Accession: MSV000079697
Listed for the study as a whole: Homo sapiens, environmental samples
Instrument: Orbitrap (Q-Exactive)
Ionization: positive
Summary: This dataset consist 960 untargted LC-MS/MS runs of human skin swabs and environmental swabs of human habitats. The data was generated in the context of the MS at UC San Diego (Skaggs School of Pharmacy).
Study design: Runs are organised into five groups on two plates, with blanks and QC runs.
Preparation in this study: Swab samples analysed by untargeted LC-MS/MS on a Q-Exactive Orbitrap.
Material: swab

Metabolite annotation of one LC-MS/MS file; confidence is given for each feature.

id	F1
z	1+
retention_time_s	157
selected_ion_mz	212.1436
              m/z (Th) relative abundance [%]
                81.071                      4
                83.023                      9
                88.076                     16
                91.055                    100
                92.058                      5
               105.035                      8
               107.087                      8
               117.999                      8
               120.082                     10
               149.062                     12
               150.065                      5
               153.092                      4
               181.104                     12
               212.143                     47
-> Composition C15H18N+; not identified further. Likely class: Benzene and substituted derivatives.

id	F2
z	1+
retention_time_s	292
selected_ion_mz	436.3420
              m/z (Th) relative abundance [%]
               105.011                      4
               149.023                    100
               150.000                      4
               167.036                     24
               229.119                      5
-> Composition C26H46NO4+; not identified further. Likely class: Benzene and substituted derivatives.
Possible structures for C26H42O4 [M+NH4]+ (probability): Dinonyl phthalate, CCCCCCCCCOC(=O)c1ccccc1C(=O)OCCCCCCCCC 29%; 2-octadecoxycarbonylbenzoic acid, CCCCCCCCCCCCCCCCCCOC(=O)c1ccccc1C(=O)O 9%; Octyl decyl phthalate, CCCCCCCCCCOC(=O)c1ccccc1C(=O)OCCCCCCCC 5%; 2-(11-methylheptadecoxycarbonyl)benzoic acid, CCCCCCC(C)CCCCCCCCCCOC(=O)c1ccccc1C(=O)O 4%; other 53%

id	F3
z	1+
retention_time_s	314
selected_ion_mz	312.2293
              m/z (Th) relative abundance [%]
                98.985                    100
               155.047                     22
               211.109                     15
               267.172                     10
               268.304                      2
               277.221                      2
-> Composition C16H35KNO2+; not identified further. Another ion of the same compound would help confirm this.

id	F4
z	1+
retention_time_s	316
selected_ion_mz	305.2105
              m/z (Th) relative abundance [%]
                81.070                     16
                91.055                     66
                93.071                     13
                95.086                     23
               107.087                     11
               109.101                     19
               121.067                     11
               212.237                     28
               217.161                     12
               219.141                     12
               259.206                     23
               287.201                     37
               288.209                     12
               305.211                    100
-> Composition C19H29O3+; not identified further.

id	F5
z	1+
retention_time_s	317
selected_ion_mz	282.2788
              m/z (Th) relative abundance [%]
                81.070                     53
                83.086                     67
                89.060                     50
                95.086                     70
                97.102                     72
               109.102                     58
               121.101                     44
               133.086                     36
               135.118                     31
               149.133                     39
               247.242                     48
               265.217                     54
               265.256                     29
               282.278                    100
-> Assigned ions: 247.242 C18H31+, 109.102 C8H13+, 97.102 C7H13+, 95.086 C7H11+, 83.086 C6H11+, 81.070 C6H9+. Composition C18H36NO+; not identified further.

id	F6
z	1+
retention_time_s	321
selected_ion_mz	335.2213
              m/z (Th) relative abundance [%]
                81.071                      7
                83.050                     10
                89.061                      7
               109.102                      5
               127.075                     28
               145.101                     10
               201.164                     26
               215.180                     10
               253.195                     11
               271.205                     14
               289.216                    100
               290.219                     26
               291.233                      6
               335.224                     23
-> Composition C20H31O4+; not identified further. Another ion of the same compound would help confirm this.

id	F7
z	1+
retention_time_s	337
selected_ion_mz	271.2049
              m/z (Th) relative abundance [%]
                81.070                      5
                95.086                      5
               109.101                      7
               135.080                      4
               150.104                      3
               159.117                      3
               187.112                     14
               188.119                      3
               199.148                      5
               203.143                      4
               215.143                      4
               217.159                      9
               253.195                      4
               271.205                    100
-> Main product ions: 217.159 C15H21O+, 187.112 C13H15O+. Tentative composition C19H27O+.

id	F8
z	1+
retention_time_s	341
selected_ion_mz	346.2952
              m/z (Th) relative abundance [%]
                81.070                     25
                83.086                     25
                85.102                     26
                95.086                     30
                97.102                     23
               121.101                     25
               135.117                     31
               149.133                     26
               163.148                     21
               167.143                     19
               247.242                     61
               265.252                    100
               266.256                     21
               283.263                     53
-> Assigned ions: 265.252 C18H33O+, 247.242 C18H31+. Ion C19H40NO4+, likely [M+NH4]+ of C19H36O4; structure open. Likely class: Fatty Acyls.

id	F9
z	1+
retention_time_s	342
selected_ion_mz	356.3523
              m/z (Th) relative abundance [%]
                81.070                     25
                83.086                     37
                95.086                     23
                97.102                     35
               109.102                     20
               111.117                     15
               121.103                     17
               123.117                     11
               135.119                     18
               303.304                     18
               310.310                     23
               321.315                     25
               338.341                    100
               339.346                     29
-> Assigned ions: 338.341 C22H44NO+, 97.102 C7H13+, 83.086 C6H11+, 81.070 C6H9+. Composition C22H46NO2+; not identified further. Likely class: Fatty Acyls.

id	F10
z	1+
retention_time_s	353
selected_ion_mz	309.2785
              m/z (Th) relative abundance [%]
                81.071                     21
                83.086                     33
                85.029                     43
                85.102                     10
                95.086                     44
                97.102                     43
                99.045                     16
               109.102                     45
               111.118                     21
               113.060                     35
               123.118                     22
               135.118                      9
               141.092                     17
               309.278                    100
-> Composition C20H37O2+; not identified further.

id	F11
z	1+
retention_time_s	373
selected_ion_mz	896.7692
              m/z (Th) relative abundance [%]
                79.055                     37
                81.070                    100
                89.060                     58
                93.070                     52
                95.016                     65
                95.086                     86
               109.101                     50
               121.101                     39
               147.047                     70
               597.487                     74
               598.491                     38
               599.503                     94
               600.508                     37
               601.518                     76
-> Level 3: TG 54:6 | C57H98O6 | [M+NH4]+.

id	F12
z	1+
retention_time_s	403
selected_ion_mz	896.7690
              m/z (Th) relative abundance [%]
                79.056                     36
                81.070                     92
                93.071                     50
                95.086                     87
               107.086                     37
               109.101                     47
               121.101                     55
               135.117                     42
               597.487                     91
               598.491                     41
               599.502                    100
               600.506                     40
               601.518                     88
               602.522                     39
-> Level 3: TG 54:6 | C57H98O6 | [M+NH4]+.
